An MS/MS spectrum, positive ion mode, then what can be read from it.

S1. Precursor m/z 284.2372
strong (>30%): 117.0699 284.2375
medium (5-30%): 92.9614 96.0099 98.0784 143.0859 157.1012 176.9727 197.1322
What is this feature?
Composition C20H30N+; not identified further. Observed at 5.0 min.
Fragment ions: 117.0699 C9H9+ | 143.0859 C11H11+ | 157.1012 C12H13+ | 197.1322 C15H17+ loss of C5H13N | 284.2375 C20H30N+ precursor

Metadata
Acquired on: Q Exactive
Study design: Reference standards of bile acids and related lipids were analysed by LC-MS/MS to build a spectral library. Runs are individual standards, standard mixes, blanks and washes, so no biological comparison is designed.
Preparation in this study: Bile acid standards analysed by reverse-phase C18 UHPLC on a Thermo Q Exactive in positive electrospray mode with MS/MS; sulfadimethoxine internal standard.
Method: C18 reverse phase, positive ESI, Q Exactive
Run type: standard
Material: bile acid standard mix
Study: ONR Primary Bile acids
